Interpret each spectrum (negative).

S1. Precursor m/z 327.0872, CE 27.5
327.087 1.00 (C18H15O6- (precursor))
119.050 0.62 (C8H7O-)
163.040 0.49 (C9H7O3- loss of C9H8O3)
93.035 0.23 (C6H5O-)
143.050 0.15 (C10H7O- loss of C8H8O5)
265.087 0.14 (C17H13O3- loss of CH2O3)
283.098 0.14 (C17H15O4- loss of CO2)
237.092 0.06 (C16H13O2- loss of C2H2O4)
211.076 0.05 (C14H11O2- loss of C4H4O4)
133.030 0.05 (C8H5O2- loss of C10H10O4)
131.051 0.04 (C9H7O- loss of C9H8O5)
96.993 0.04 (C4HO3-)
309.077 0.04 (C18H13O5- loss of H2O)
145.030 0.03 (C9H5O2- loss of C9H10O4)
164.044 0.03
235.077 0.03 (C16H11O2- loss of C2H4O4)
120.054 0.02
239.107 0.02
171.045 0.02
123.045 0.02
132.058 0.02
266.089 0.02
284.101 0.02
106.042 0.01
117.035 0.01
145.066 0.01
221.097 0.01
Call: Ion formula C18H15O6-; adduct and structure open.

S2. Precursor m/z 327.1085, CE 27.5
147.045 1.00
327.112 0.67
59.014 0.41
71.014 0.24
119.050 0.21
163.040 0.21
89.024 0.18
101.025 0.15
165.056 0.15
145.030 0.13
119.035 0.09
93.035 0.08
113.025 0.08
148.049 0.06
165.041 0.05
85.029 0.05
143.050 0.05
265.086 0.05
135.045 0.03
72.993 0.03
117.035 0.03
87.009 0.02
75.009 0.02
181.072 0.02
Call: No annotation.

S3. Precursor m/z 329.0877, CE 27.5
166.027 1.00 (C8H6O4-•)
329.088 0.18 (C14H17O9- (precursor))
167.035 0.17 (C8H7O4- loss of C6H10O5)
151.004 0.16
125.025 0.14
107.014 0.12
69.035 0.10
97.030 0.05
135.009 0.05
209.046 0.05 (C10H9O5- loss of C4H8O4)
79.019 0.04 (C5H3O-)
153.020 0.03 (C7H5O4- loss of C7H12O5)
177.020 0.03 (C9H5O4- loss of C5H12O5)
59.014 0.02
Call: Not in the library, but it fragments like trichocarpin (O=C(OCc1ccccc1)c1cc(O)ccc1OC1OC(CO)C(O)C(O)C1O) offset by -76.0313 = -C6H4. So [M-H]- of C14H18O9. The link is tentative. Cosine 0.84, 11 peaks.

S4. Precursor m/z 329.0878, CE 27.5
122.038 1.00 (C7H6O2-•)
71.014 0.11 (C3H3O2-)
161.046 0.11 (C6H9O5- loss of C8H8O4)
123.046 0.10
165.056 0.07 (C9H9O3- loss of C5H8O6)
329.089 0.07 (C14H17O9- (precursor))
150.056 0.07
121.030 0.07 (C7H5O2-)
101.024 0.06 (C4H5O3-)
113.025 0.06 (C5H5O3-)
85.030 0.05 (C4H5O2-)
312.109 0.04
59.014 0.04
147.030 0.03
181.051 0.03
87.009 0.03
73.029 0.02
177.056 0.02
122.061 0.02
285.097 0.02
Call: Likely formula C14H18O9 ([M-H]-, ion C14H17O9-). Class: Organooxygen compounds.

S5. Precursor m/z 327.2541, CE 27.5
327.254 1.00 (C19H35O4- (precursor))
265.253 0.61 (C18H33O- loss of CH2O3)
309.243 0.21 (C19H33O3- loss of H2O)
266.257 0.06
185.008 0.03
59.014 0.02
283.265 0.02
310.246 0.02
263.237 0.01
61.988 0.01
194.993 0.01
Call: Likely formula C19H36O4 ([M-H]-, ion C19H35O4-).
Chance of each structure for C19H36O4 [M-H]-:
- Nonadecandioic acid, O=C(O)CCCCCCCCCCCCCCCCCC(=O)O 0.45
- 4-propan-2-ylhexadecanedioic acid, CC(C)C(CCCCCCCCCCCC(=O)O)CCC(=O)O 0.04
- not listed 0.51

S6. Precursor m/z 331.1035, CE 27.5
153.020 1.00 (C7H5O4- loss of C7H14O5)
168.043 0.54 (C8H8O4-•)
167.035 0.12 (C8H7O4- loss of C6H12O5)
169.050 0.11 (C8H9O4- loss of C6H10O5)
125.025 0.10 (C6H5O3-)
137.996 0.08
331.104 0.06 (C14H19O9- (precursor))
110.001 0.06
154.024 0.05
168.007 0.04
113.025 0.03
169.014 0.03
152.012 0.03
85.029 0.03
155.035 0.03
139.004 0.02
149.996 0.02
Call: Ion formula C14H19O9-; adduct and structure open.

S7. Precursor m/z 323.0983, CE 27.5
59.014 1.00 (C2H3O2-)
71.014 0.84 (C3H3O2-)
89.025 0.56 (C3H5O3-)
101.024 0.46 (C4H5O3-)
119.035 0.26 (C4H7O4-)
125.025 0.24 (C6H5O3- loss of C6H14O7)
113.025 0.23 (C5H5O3-)
85.030 0.17 (C4H5O2-)
73.029 0.09 (C3H5O2-)
97.030 0.09 (C5H5O2-)
143.035 0.07 (C6H7O4- loss of C6H12O6)
69.035 0.07 (C4H5O-)
83.014 0.07 (C4H3O2-)
99.009 0.07 (C4H3O3-)
95.014 0.07 (C5H3O2-)
221.066 0.07 (C8H13O7- loss of C4H6O3)
161.046 0.07 (C6H9O5- loss of C6H10O5)
145.029 0.06 (C9H5O2- loss of C3H14O8)
72.993 0.05 (C2HO3-)
131.035 0.05 (C5H7O4- loss of C7H12O6)
147.045 0.04 (C9H7O2- loss of C3H12O8)
57.034 0.04 (C3H5O-)
179.056 0.04 (C6H11O6- loss of C6H8O4)
87.009 0.04
187.076 0.04
58.006 0.03
55.019 0.03
81.035 0.03
Call: Likely formula C12H20O10 ([M-H]-, ion C12H19O10-).

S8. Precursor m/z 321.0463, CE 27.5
142.999 1.00 (C5H3O5- loss of C6H10O6)
71.014 0.88 (C3H3O2-)
147.030 0.63 (C5H7O5- loss of C6H6O6)
112.988 0.43 (C4HO4-)
173.009 0.35 (C6H5O6- loss of C5H8O5)
87.009 0.33 (C3H3O3-)
115.004 0.23 (C4H3O4-)
59.014 0.22 (C2H3O2-)
72.993 0.22 (C2HO3-)
147.067 0.21
99.009 0.20 (C4H3O3-)
85.030 0.10 (C4H5O2-)
129.019 0.09 (C5H5O4- loss of C6H8O7)
124.988 0.08
97.030 0.07 (C5H5O2-)
96.970 0.07
175.025 0.07 (C6H7O6- loss of C5H6O5)
57.034 0.07 (C3H5O-)
89.025 0.07 (C3H5O3-)
101.025 0.06 (C4H5O3-)
128.036 0.06
101.061 0.06 (C5H9O2-)
144.002 0.06
111.009 0.05 (C5H3O3-)
119.035 0.05 (C4H7O4-)
145.015 0.04 (C5H5O5- loss of C6H8O6)
217.035 0.04
78.959 0.04
Call: Tentative composition C11H13O11-.

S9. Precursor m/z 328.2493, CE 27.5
253.217 1.00 (C16H29O2- loss of C2H5NO2)
255.233 0.89 (C16H31O2- loss of C2H3NO2)
284.259 0.19 (C17H34NO2- loss of CO2)
241.217 0.18 (C15H29O2- loss of C3H5NO2)
72.009 0.14 (C2H2NO2-)
225.222 0.14 (C15H29O- loss of C3H5NO3)
254.221 0.11
256.236 0.10
73.029 0.09 (C3H5O2-)
299.223 0.07 (C17H31O4- loss of CH3N)
328.250 0.05 (C18H34NO4- (precursor))
71.014 0.05 (C3H3O2-)
266.249 0.04
59.014 0.03
285.264 0.03
242.221 0.02
Call: Likely formula C18H35NO4 ([M-H]-, ion C18H34NO4-).

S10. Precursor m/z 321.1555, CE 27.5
321.155 1.00 (C14H25O8- (precursor))
59.014 0.98 (C2H3O2-)
89.025 0.53 (C3H5O3-)
71.014 0.51 (C3H3O2-)
101.025 0.37 (C4H5O3-)
119.035 0.23 (C4H7O4-)
113.025 0.17 (C5H5O3-)
141.092 0.12 (C8H13O2- loss of C6H12O6)
85.030 0.10 (C4H5O2-)
159.103 0.05 (C8H15O3- loss of C6H10O5)
58.006 0.04
72.993 0.03
95.014 0.03
143.035 0.03
83.014 0.03
99.009 0.02
161.046 0.02
179.056 0.02
60.017 0.02
73.029 0.02
Call: Likely formula C14H26O8 ([M-H]-, ion C14H25O8-).

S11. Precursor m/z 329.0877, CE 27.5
166.027 1.00 (C8H6O4-•)
167.035 0.30 (C8H7O4- loss of C6H10O5)
329.088 0.20 (C14H17O9- (precursor))
151.004 0.16
125.025 0.16
107.014 0.12
69.035 0.10
97.030 0.06
209.046 0.06 (C10H9O5- loss of C4H8O4)
123.045 0.06
135.009 0.06
79.019 0.05 (C5H3O-)
191.035 0.04
59.014 0.04
177.019 0.03 (C9H5O4- loss of C5H12O5)
153.019 0.03 (C7H5O4- loss of C7H12O5)
163.040 0.03 (C9H7O3- loss of C5H10O6)
123.009 0.02
Call: Level 3: related to the [M-H]- ion of trichocarpin, O=C(OCc1ccccc1)c1cc(O)ccc1OC1OC(CO)C(O)C(O)C1O, with -C6H4 (-76.0313 Da). Likely C14H18O9, observed as [M-H]-. The formula is firmer than the structure. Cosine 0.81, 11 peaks.

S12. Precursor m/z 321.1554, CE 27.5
59.014 1.00 (C2H3O2-)
89.025 0.06 (C3H5O3-)
71.014 0.05 (C3H3O2-)
101.025 0.03
321.156 0.03 (C14H25O8- (precursor))
119.035 0.03
113.024 0.02
Call: Likely formula C14H26O8 ([M-H]-, ion C14H25O8-).

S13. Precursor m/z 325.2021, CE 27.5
151.004 1.00
253.217 0.80 (C16H29O2- loss of C2O3)
59.014 0.80 (C2H3O2-)
223.207 0.69 (C15H27O- loss of C3H2O4)
209.119 0.58 (C12H17O3- loss of C6H12O2)
125.097 0.56 (C8H13O-)
167.108 0.41 (C10H15O2- loss of C8H14O3)
83.014 0.29 (C4H3O2-)
185.119 0.28 (C10H17O3- loss of C8H12O2)
137.098 0.24 (C9H13O- loss of C9H16O4)
97.066 0.24 (C6H9O-)
163.113 0.24 (C11H15O- loss of C7H14O4)
73.030 0.24 (C3H5O2-)
289.181 0.23 (C18H25O3- loss of 2 H2O)
57.034 0.19 (C3H5O-)
207.103 0.19 (C12H15O3- loss of C6H14O2)
71.014 0.19 (C3H3O2-)
83.050 0.17 (C5H7O-)
123.082 0.17 (C8H11O-)
107.014 0.17
123.045 0.17 (C7H7O2-)
307.061 0.16
97.030 0.15 (C5H5O2-)
165.129 0.15 (C11H17O- loss of C7H12O4)
225.113 0.15 (C12H17O4- loss of C6H12O)
69.035 0.14 (C4H5O-)
282.245 0.13
81.035 0.12 (C5H5O-)
Call: Tentative composition C18H29O5-.

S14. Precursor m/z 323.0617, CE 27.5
59.014 1.00 (C2H3O2-)
117.020 0.49 (C4H5O4-)
71.014 0.23 (C3H3O2-)
73.030 0.20 (C3H5O2-)
89.024 0.17 (C3H5O3-)
101.025 0.12 (C4H5O3-)
103.920 0.10
263.062 0.10
123.947 0.09
149.046 0.09 (C5H9O5- loss of C6H6O6)
113.025 0.08 (C5H5O3-)
104.928 0.08
85.030 0.06 (C4H5O2-)
99.009 0.05 (C4H3O3-)
119.035 0.05 (C4H7O4-)
147.946 0.05
78.959 0.05
161.046 0.04 (C6H9O5- loss of C5H6O6)
87.925 0.04
143.071 0.04
96.993 0.04
112.986 0.04
263.114 0.03
87.009 0.03
178.051 0.03
69.954 0.03
179.056 0.03
161.082 0.03
Call: Likely formula C11H16O11 ([M-H]-, ion C11H15O11-).

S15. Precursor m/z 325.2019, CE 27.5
325.202 1.00 (C18H29O5- (precursor))
151.004 0.69
59.014 0.40 (C2H3O2-)
195.103 0.34 (C11H15O3- loss of C7H14O2)
209.118 0.32 (C12H17O3- loss of C6H12O2)
197.118 0.29 (C11H17O3- loss of C7H12O2)
307.192 0.22 (C18H27O4- loss of H2O)
157.087 0.17 (C8H13O3- loss of C10H16O2)
107.014 0.16
171.103 0.13 (C9H15O3- loss of C9H14O2)
149.097 0.13 (C10H13O- loss of C8H16O4)
111.082 0.11 (C7H11O-)
65.003 0.10 (C4HO-)
289.182 0.10 (C18H25O3- loss of 2 H2O)
127.077 0.09 (C7H11O2- loss of C11H18O3)
58.006 0.09
97.030 0.08 (C5H5O2-)
71.014 0.08 (C3H3O2-)
69.035 0.08 (C4H5O-)
83.050 0.08 (C5H7O-)
297.063 0.08
227.129 0.06 (C12H19O4- loss of C6H10O)
215.129 0.06 (C11H19O4- loss of C7H10O)
109.066 0.05 (C7H9O-)
196.107 0.04
111.045 0.04 (C6H7O2-)
83.014 0.04 (C4H3O2-)
95.050 0.04 (C6H7O-)
Call: Likely formula C18H30O5 ([M-H]-, ion C18H29O5-).

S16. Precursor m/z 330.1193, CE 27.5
150.056 1.00 (C8H8NO2- loss of C6H12O6)
312.109 0.54 (C14H18NO7- loss of H2O)
330.119 0.40 (C14H20NO8- (precursor))
122.061 0.38 (C7H8NO-)
87.009 0.20 (C3H3O3-)
136.077 0.17 (C8H10NO- loss of C6H10O7)
59.014 0.14 (C2H3O2-)
125.025 0.13 (C6H5O3-)
108.022 0.12 (C6H4O2-•)
176.072 0.09 (C10H10NO2- loss of C4H10O6)
152.072 0.09 (C8H10NO2- loss of C6H10O6)
71.014 0.08 (C3H3O2-)
168.007 0.08
151.040 0.07 (C8H7O3- loss of C6H13NO5)
151.059 0.06
313.112 0.06
151.004 0.06
161.046 0.06 (C6H9O5- loss of C8H11NO3)
134.061 0.05 (C8H8NO- loss of C6H12O7)
101.025 0.05 (C4H5O3-)
113.024 0.05 (C5H5O3-)
169.014 0.05 (C7H5O5- loss of C7H15NO3)
175.064 0.05
61.988 0.05
86.001 0.04
85.030 0.04 (C4H5O2-)
133.051 0.03
164.072 0.03
Call: Likely formula C14H21NO8 ([M-H]-, ion C14H20NO8-).
Chance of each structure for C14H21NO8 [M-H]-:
- Pyridoxine + O-Hex, Cc1ncc(COC2OC(CO)C(O)C(O)C2O)c(CO)c1O 0.26
- Cc1ncc(COC2(CO)OC(CO)C(O)C2O)c(CO)c1O 0.12
- Cc1ncc(COCC2OC(O)C(O)C(O)C2O)c(CO)c1O 0.07
- not listed 0.55

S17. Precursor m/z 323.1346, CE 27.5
323.134 1.00 (C13H23O9- (precursor))
59.014 0.91 (C2H3O2-)
71.014 0.46 (C3H3O2-)
89.024 0.45 (C3H5O3-)
101.024 0.27 (C4H5O3-)
119.035 0.21 (C4H7O4-)
113.025 0.17 (C5H5O3-)
85.029 0.08 (C4H5O2-)
95.014 0.04 (C5H3O2-)
58.006 0.03
72.993 0.03
179.057 0.03
143.035 0.02
83.014 0.02
Call: Ion formula C13H23O9-; adduct and structure open.

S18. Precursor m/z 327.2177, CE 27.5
327.218 1.00 (C18H31O5- (precursor))
171.103 0.21 (C9H15O3- loss of C9H16O2)
211.134 0.16 (C12H19O3- loss of C6H12O2)
229.145 0.11 (C12H21O4- loss of C6H10O)
85.030 0.09 (C4H5O2-)
97.066 0.04 (C6H9O-)
183.139 0.03 (C11H19O2- loss of C7H12O3)
57.034 0.03 (C3H5O-)
291.196 0.02 (C18H27O3- loss of 2 H2O)
137.097 0.02
69.035 0.02
127.113 0.02 (C8H15O-)
221.118 0.02
212.137 0.02
185.118 0.01 (C10H17O3- loss of C8H14O2)
209.118 0.01 (C12H17O3- loss of C6H14O2)
309.207 0.01 (C18H29O4- loss of H2O)
59.014 0.01
125.097 0.01
239.129 0.01 (C13H19O4- loss of C5H12O)
167.144 0.01 (C11H19O- loss of C7H12O4)
201.113 0.01
71.014 0.01 (C3H3O2-)
155.108 0.01 (C9H15O2- loss of C9H16O3)
155.144 0.01
193.124 0.01 (C12H17O2- loss of C6H14O3)
83.050 0.01
172.106 0.01
Call: [M-H]- of FA 18:2;O3, C18H32O5; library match, given at the level the spectrum supports. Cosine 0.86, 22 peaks.

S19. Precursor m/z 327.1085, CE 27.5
165.056 1.00 (C9H9O3- loss of C6H10O5)
165.041 0.47 (C5H9O6- loss of C10H10O2)
59.014 0.18 (C2H3O2-)
135.046 0.13 (C8H7O2- loss of C7H12O6)
105.019 0.11 (C3H5O4-)
87.009 0.09 (C3H3O3-)
179.035 0.08 (C9H7O4- loss of C6H12O4)
121.066 0.07 (C8H9O-)
166.059 0.07
93.035 0.07 (C6H5O-)
71.014 0.03
327.113 0.03 (C15H19O8- (precursor))
147.045 0.03
101.025 0.02
119.050 0.02
147.031 0.02
Call: Likely formula C15H20O8 ([M-H]-, ion C15H19O8-).

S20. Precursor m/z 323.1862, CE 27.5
59.014 1.00 (C2H3O2-)
71.050 0.34 (C4H7O-)
305.175 0.29 (C18H25O4- loss of H2O)
305.212 0.29
287.165 0.27 (C18H23O3- loss of 2 H2O)
237.150 0.22 (C14H21O3- loss of C4H6O2)
95.050 0.21 (C6H7O-)
109.066 0.16 (C7H9O-)
249.149 0.15 (C15H21O3- loss of C3H6O2)
189.129 0.14 (C13H17O- loss of C5H10O4)
165.092 0.12 (C10H13O2- loss of C8H14O3)
243.175 0.11 (C17H23O- loss of CH4O4)
135.082 0.10 (C9H11O- loss of C9H16O4)
71.014 0.09 (C3H3O2-)
101.024 0.08 (C4H5O3-)
323.187 0.07 (C18H27O5- (precursor))
107.050 0.07 (C7H7O-)
57.034 0.06 (C3H5O-)
233.118 0.06 (C14H17O3- loss of C4H10O2)
306.214 0.06
101.061 0.06 (C5H9O2-)
161.046 0.06 (C6H9O5- loss of C12H18)
113.024 0.05 (C5H5O3-)
81.035 0.05 (C5H5O-)
127.077 0.05 (C7H11O2- loss of C11H16O3)
125.025 0.05 (C6H5O3- loss of C12H22O2)
263.114 0.05
96.960 0.05
Call: Ion formula C18H27O5-; adduct and structure open.

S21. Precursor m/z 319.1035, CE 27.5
59.014 1.00 (C2H3O2-)
71.014 0.11 (C3H3O2-)
89.024 0.07 (C3H5O3-)
101.025 0.06 (C4H5O3-)
161.046 0.05 (C6H9O5- loss of C7H10O4)
139.077 0.04 (C8H11O2- loss of C5H8O7)
113.025 0.04
140.072 0.04
119.035 0.03
271.097 0.03
85.029 0.03
259.083 0.03
241.050 0.03
73.030 0.02
139.060 0.02
138.057 0.02
Call: Ion formula C13H19O9-; adduct and structure open.
Chance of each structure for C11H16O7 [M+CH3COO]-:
- beta-Furfuryl-beta-glucoside, OCC1OC(OCc2ccoc2)C(O)C(O)C1O 0.10
- not listed 0.90

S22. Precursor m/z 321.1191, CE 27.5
321.119 1.00 (C13H21O9- (precursor))
59.014 0.88 (C2H3O2-)
71.014 0.55 (C3H3O2-)
89.024 0.42 (C3H5O3-)
101.025 0.40 (C4H5O3-)
113.025 0.24 (C5H5O3-)
119.035 0.20 (C4H7O4-)
85.030 0.17 (C4H5O2-)
161.046 0.09 (C6H9O5- loss of C7H12O4)
73.030 0.09 (C3H5O2-)
83.014 0.06 (C4H3O2-)
69.943 0.05
72.993 0.05 (C2HO3-)
95.014 0.04 (C5H3O2-)
58.006 0.04
55.019 0.04
143.035 0.03
87.009 0.03
179.056 0.03
99.009 0.02
187.097 0.02
159.031 0.02
57.034 0.02
131.035 0.02
149.046 0.02
Call: Likely formula C13H22O9 ([M-H]-, ion C13H21O9-).
